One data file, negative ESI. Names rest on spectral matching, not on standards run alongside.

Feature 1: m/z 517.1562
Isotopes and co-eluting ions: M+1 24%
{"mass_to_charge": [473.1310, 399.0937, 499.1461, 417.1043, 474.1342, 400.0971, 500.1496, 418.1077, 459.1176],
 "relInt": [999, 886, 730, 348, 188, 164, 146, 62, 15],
 "ann": ["", "", "C28H16FN8O- loss of H2O", "", "", "", "", "", ""]}
Call: Formula C28H19FN8O2 ([M-H]-), rings plus double bonds: 23. No structure assigned. RT = 2551 s Energy setting: 35.

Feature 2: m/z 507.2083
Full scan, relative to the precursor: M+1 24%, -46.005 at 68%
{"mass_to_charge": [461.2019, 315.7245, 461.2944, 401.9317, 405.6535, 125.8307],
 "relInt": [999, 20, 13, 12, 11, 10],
 "ann": ["C21H33O11- loss of CH2O2", "", "", "", "", ""]}
Call: Ion formula probably C22H35O13-. RT = 2598 s Energy setting: 35.

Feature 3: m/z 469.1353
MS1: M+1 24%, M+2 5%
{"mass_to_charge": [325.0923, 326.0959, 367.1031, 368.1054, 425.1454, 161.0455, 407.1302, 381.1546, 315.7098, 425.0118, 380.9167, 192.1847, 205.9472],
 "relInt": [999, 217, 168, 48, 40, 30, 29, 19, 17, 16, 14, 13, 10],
 "ann": ["C15H17O8-", "", "C17H19O9-", "", "C20H25O10- loss of CO2", "", "", "", "", "", "", "", ""]}
Call: C21H25O12-; most likely C21H26O12 as [M-H]-. No structure assigned. RT = 2635 s Energy setting: 35.

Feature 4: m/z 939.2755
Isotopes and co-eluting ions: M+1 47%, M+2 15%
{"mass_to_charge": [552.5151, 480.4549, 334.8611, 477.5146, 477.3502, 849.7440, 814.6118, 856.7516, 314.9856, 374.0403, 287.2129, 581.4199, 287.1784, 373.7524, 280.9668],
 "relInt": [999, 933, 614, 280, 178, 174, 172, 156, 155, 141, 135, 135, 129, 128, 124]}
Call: Unknown. RT = 2761 s Energy setting: 35.

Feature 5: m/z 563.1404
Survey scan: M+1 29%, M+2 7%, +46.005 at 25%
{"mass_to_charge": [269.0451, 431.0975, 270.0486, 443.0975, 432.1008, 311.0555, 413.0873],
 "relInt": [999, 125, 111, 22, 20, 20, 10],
 "ann": ["C15H9O5-", "C21H19O10-", "", "C22H19O10-", "", "C17H11O6-", "C21H17O9-"]}
Call: [M-H]-, C26H28O14, O=c1cc(-c2ccc(O)cc2)oc2cc(OC3OC(CO)C(O)C(O)C3OC3OCC(O)(CO)C3O)cc(O)c12, Apiin [level 2] The spectrum does not separate it from Ambocin (O=c1c(-c2ccc(O)cc2)coc2cc(OC3OC(COC4OCC(O)(CO)C4O)C(O)C(O)C3O)cc(O)c12). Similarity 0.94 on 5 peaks. RT = 2772 s Energy setting: 35.

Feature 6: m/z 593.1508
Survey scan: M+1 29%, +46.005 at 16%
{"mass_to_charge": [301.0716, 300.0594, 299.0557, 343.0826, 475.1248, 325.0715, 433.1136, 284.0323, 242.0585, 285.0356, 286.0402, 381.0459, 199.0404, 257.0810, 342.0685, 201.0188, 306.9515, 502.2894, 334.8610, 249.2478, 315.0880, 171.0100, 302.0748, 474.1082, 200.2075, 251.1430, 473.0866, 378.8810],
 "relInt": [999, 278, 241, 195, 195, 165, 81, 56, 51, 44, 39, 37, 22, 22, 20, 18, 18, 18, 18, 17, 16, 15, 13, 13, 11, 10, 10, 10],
 "ann": ["C16H13O6-", "", "C16H11O6-", "C18H15O7-", "C23H23O11-", "C18H13O6-", "C21H21O10-", "", "", "", "", "", "", "", "", "", "", "", "", "", "", "", "", "", "", "", "", ""]}
Call: C27H29O15-; most likely C27H30O15 as [M-H]-. No structure assigned. RT = 2846 s Energy setting: 35.

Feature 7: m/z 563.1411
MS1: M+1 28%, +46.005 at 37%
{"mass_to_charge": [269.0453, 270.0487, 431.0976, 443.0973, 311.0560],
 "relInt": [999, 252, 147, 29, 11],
 "ann": ["C15H9O5-", "", "C21H19O10-", "", ""]}
Call: C26H27O14-; most likely C26H28O14 as [M-H]-. No structure assigned. Class: Flavonoids. RT = 2849 s Energy setting: 35.
Structure candidates for C26H28O14 [M-H]-, most likely first: Apiin, O=c1cc(-c2ccc(O)cc2)oc2cc(OC3OC(CO)C(O)C(O)C3OC3OCC(O)(CO)C3O)cc(O)c12 (0.32); O=c1c(-c2ccc(O)cc2)coc2cc(OC3OC(COC4OCC(O)C(O)C4O)C(O)C(O)C3O)cc(O)c12 (0.06); O=c1cc(-c2ccc(O)cc2)oc2cc(OC3OC(CO)C(OC4OCC(O)(CO)C4O)C(O)C3O)cc(O)c12 (0.05); Ambocin, O=c1c(-c2ccc(O)cc2)coc2cc(OC3OC(COC4OCC(O)(CO)C4O)C(O)C(O)C3O)cc(O)c12 (0.05); something else (0.52)

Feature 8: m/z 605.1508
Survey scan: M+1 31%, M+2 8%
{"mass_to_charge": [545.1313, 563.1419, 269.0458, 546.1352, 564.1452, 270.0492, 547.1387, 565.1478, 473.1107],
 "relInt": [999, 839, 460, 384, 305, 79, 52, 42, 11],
 "ann": ["C26H25O13- loss of C2H4O2", "C26H27O14- loss of C2H2O", "C15H9O5-", "", "", "", "", "", ""]}
Call: The ion is C28H29O15-. RT = 2873 s Energy setting: 35.

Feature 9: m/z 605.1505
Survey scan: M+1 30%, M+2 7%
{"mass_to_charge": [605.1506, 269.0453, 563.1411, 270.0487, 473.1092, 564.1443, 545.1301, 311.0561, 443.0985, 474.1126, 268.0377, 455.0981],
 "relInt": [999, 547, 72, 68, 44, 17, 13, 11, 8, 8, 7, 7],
 "ann": ["C28H29O15- precursor", "C15H9O5-", "C26H27O14- loss of C2H2O", "", "C23H21O11-", "", "", "", "", "", "", ""]}
Call: The ion is C28H29O15-. RT = 2927 s Energy setting: 35.

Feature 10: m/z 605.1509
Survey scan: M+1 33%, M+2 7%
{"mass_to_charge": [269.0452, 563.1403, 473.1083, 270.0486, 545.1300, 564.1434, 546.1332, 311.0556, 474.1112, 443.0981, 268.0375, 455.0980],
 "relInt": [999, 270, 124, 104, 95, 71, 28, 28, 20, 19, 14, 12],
 "ann": ["C15H9O5-", "C26H27O14- loss of C2H2O", "C23H21O11-", "", "C26H25O13- loss of C2H4O2", "", "", "", "", "", "", ""]}
Call: C28H29O15-; most likely C28H30O15 as [M-H]-. No structure assigned. RT = 2998 s Energy setting: 35.
Structure candidates for C28H30O15 [M-H]-, most likely first: 6''-Acetylapiin, CC(=O)OCC1OC(Oc2cc(O)c3c(=O)cc(-c4ccc(O)cc4)oc3c2)C(OC2OCC(O)(CO)C2O)C(O)C1O (0.15); something else (0.85)

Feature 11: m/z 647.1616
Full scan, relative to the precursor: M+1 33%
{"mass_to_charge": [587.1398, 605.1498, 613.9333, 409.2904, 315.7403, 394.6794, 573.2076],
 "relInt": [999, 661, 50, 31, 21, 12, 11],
 "ann": ["C28H27O14- loss of C2H4O2", "C28H29O15- loss of C2H2O", "", "", "", "", ""]}
Call: The ion is C30H31O16-. RT = 3006 s Energy setting: 35.

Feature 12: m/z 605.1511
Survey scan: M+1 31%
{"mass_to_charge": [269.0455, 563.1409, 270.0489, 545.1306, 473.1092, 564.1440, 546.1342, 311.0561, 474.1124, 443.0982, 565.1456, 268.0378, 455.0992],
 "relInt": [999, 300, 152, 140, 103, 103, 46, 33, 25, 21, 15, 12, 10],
 "ann": ["C15H9O5-", "C26H27O14- loss of C2H2O", "", "C26H25O13- loss of C2H4O2", "C23H21O11-", "", "", "", "", "", "", "", ""]}
Call: The ion is C28H29O15-. RT = 3018 s Energy setting: 35.

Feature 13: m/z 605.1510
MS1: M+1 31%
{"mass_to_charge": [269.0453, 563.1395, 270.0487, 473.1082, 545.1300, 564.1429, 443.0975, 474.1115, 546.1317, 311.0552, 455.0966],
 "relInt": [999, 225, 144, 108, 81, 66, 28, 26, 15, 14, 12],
 "ann": ["C15H9O5-", "C26H27O14- loss of C2H2O", "", "C23H21O11-", "C26H25O13- loss of C2H4O2", "", "", "", "", "", ""]}
Call: C28H29O15-; most likely C28H30O15 as [M-H]-. No structure assigned. RT = 3037 s Energy setting: 35.
Structure candidates for C28H30O15 [M-H]-, most likely first: 6''-Acetylapiin, CC(=O)OCC1OC(Oc2cc(O)c3c(=O)cc(-c4ccc(O)cc4)oc3c2)C(OC2OCC(O)(CO)C2O)C(O)C1O (0.15); something else (0.85)

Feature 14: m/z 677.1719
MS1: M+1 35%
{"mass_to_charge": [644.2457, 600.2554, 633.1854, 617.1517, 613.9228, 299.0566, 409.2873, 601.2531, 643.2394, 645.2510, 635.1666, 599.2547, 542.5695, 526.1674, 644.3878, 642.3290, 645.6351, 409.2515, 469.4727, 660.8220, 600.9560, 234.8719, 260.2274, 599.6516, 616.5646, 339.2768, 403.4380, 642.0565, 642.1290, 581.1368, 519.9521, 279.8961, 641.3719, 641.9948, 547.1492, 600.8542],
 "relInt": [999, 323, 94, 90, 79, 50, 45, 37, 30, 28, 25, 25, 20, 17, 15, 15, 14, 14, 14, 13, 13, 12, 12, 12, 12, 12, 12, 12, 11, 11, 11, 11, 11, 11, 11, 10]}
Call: No annotation. RT = 3095 s Energy setting: 35.

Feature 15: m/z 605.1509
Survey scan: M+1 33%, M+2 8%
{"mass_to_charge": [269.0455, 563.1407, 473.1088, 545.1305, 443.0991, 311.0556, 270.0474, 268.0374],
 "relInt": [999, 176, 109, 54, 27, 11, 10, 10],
 "ann": ["C15H9O5-", "C26H27O14- loss of C2H2O", "C23H21O11-", "C26H25O13- loss of C2H4O2", "", "", "", ""]}
Call: C28H29O15-; most likely C28H30O15 as [M-H]-. No structure assigned. RT = 3124 s Energy setting: 35.
Structure candidates for C28H30O15 [M-H]-, most likely first: 6''-Acetylapiin, CC(=O)OCC1OC(Oc2cc(O)c3c(=O)cc(-c4ccc(O)cc4)oc3c2)C(OC2OCC(O)(CO)C2O)C(O)C1O (0.15); something else (0.85)

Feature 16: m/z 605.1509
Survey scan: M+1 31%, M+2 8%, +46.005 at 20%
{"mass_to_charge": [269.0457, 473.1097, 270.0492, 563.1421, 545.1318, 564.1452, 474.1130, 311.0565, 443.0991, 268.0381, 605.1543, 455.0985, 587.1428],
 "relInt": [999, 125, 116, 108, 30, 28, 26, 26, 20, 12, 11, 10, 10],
 "ann": ["C15H9O5-", "C23H21O11-", "", "C26H27O14- loss of C2H2O", "", "", "", "", "", "", "C28H29O15- precursor", "", ""]}
Call: C28H29O15-; most likely C28H30O15 as [M-H]-. No structure assigned. RT = 3148 s Energy setting: 35.
Structure candidates for C28H30O15 [M-H]-, most likely first: 6''-Acetylapiin, CC(=O)OCC1OC(Oc2cc(O)c3c(=O)cc(-c4ccc(O)cc4)oc3c2)C(OC2OCC(O)(CO)C2O)C(O)C1O (0.15); something else (0.85)

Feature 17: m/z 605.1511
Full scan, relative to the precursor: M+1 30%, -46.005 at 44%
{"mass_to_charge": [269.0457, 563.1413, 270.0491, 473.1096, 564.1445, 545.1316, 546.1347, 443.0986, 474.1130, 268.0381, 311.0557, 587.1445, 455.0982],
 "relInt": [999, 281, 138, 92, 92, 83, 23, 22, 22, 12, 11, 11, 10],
 "ann": ["C15H9O5-", "C26H27O14- loss of C2H2O", "", "C23H21O11-", "", "C26H25O13- loss of C2H4O2", "", "", "", "", "", "", ""]}
Call: The ion is C28H29O15-. RT = 3177 s Energy setting: 35.

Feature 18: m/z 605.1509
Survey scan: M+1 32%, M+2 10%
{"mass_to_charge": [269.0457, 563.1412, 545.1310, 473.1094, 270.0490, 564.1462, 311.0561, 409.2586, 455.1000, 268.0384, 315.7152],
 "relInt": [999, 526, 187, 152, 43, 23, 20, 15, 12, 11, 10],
 "ann": ["C15H9O5-", "C26H27O14- loss of C2H2O", "C26H25O13- loss of C2H4O2", "C23H21O11-", "", "", "", "", "", "", ""]}
Call: The ion is C28H29O15-. RT = 3239 s Energy setting: 35.

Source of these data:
Listed for the study as a whole: Petroselinum crispum, blank sample
Acquired on: LTQ-FT (Thermo Fisher Scientific)
Sample metadata: treatment: greenhouse grown, 34S labeled; organism: Petroselinum crispum; tissue: shoot; cultivar: Paramount
Data set: LC-MS analysis of parsley
Accession: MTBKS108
